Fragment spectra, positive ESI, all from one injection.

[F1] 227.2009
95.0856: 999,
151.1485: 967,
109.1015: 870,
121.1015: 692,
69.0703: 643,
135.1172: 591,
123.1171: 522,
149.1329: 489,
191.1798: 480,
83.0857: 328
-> Composition C14H27O2+; not identified further. Observed at 5.1 min.
Annotated peaks: 191.1798 = C14H23+; 151.1485 = C11H19+; 149.1329 = C11H17+; 123.1171 = C9H15+; 121.1015 = C9H13+; 109.1015 = C8H13+; 95.0856 = C7H11+; 83.0857 = C6H11+; 69.0703 = C5H9+

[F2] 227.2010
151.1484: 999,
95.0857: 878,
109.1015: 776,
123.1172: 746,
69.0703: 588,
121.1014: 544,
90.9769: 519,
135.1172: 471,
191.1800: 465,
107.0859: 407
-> Likely formula C14H26O2 ([M+H]+, ion C14H27O2+). Observed at 5.2 min.
Annotated peaks: 191.1800 = C14H23+; 151.1484 = C11H19+; 123.1172 = C9H15+; 121.1014 = C9H13+; 109.1015 = C8H13+; 107.0859 = C8H11+; 95.0857 = C7H11+; 69.0703 = C5H9+

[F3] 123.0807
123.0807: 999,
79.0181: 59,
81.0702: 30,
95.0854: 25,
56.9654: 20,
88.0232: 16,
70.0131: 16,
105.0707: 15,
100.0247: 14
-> Likely formula C8H10O ([M+H]+, ion C8H11O+). Observed at 5.2 min.
Annotated peaks: 123.0807 = C8H11O+ (precursor); 105.0707 = C8H9+; 95.0854 = C7H11+; 81.0702 = C6H9+; 79.0181 = C5H3O+

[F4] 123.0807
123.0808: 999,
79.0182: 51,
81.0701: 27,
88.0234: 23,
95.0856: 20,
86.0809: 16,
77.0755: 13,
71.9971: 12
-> Likely formula C8H10O ([M+H]+, ion C8H11O+). Observed at 5.4 min.
Chance of each structure for C8H10O [M+H]+: 4-Ethylphenol, CCc1ccc(O)cc1 12%; 1-Phenylethanol, CC(O)c1ccccc1 5%; 2-Methylbenzyl alcohol, Cc1ccccc1CO 4%; 2,6-Xylenol, Cc1cccc(C)c1O 3%; not listed 76%
Annotated peaks: 123.0808 = C8H11O+ (precursor); 95.0856 = C7H11+; 81.0701 = C6H9+; 79.0182 = C5H3O+

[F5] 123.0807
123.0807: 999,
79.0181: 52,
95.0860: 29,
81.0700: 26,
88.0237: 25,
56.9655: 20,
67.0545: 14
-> Likely formula C8H10O ([M+H]+, ion C8H11O+). Observed at 5.8 min.
Annotated peaks: 123.0807 = C8H11O+ (precursor); 95.0860 = C7H11+; 81.0700 = C6H9+; 79.0181 = C5H3O+; 67.0545 = C5H7+

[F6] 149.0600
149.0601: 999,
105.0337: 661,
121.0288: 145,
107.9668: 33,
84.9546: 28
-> Likely formula C9H8O2 ([M+H]+, ion C9H9O2+). Observed at 6.2 min.
Chance of each structure for C9H8O2 [M+H]+: Vinyl benzoate, C=COC(=O)c1ccccc1 38%; 2,4-benzodioxepine, C1=c2ccccc2=COCO1 5%; not listed 57%
Annotated peaks: 149.0601 = C9H9O2+ (precursor); 121.0288 = C7H5O2+; 105.0337 = C7H5O+

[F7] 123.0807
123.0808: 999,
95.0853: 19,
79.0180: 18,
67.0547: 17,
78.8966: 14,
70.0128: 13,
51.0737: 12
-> Likely formula C8H10O ([M+H]+, ion C8H11O+). Observed at 6.2 min.
Chance of each structure for C8H10O [M+H]+: 2-Phenylethanol, OCCc1ccccc1 15%; 2-Methylbenzyl alcohol, Cc1ccccc1CO 3%; not listed 82%
Annotated peaks: 123.0808 = C8H11O+ (precursor); 95.0853 = C7H11+; 79.0180 = C5H3O+; 67.0547 = C5H7+

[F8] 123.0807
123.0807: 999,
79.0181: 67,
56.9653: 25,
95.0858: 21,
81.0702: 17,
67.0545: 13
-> Likely formula C8H10O ([M+H]+, ion C8H11O+). Observed at 6.3 min.
Chance of each structure for C8H10O [M+H]+: 5-methylcyclohexa-1,3-diene-1-carbaldehyde, CC1C=CC=C(C=O)C1 10%; 4-Methylbenzyl alcohol, Cc1ccc(CO)cc1 5%; 7-methylidenebicyclo[2.2.1]heptan-2-one, C=C1C2CCC1C(=O)C2 5%; bicyclo[3.2.1]oct-2-en-8-one, O=C1C2C=CCC1CC2 3%; not listed 77%
Annotated peaks: 123.0807 = C8H11O+ (precursor); 95.0858 = C7H11+; 81.0702 = C6H9+; 79.0181 = C5H3O+; 67.0545 = C5H7+

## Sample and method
Species: Homo sapiens
MS platform: Q Exactive
Study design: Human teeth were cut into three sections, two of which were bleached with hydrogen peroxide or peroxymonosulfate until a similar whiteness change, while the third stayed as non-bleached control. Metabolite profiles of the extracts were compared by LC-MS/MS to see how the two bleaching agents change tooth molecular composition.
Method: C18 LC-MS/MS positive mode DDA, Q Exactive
Material: tooth crown (enamel and dentin)
Treatment: no bleaching (control)
Data set: phase 3 300 human teeth samples
Accession: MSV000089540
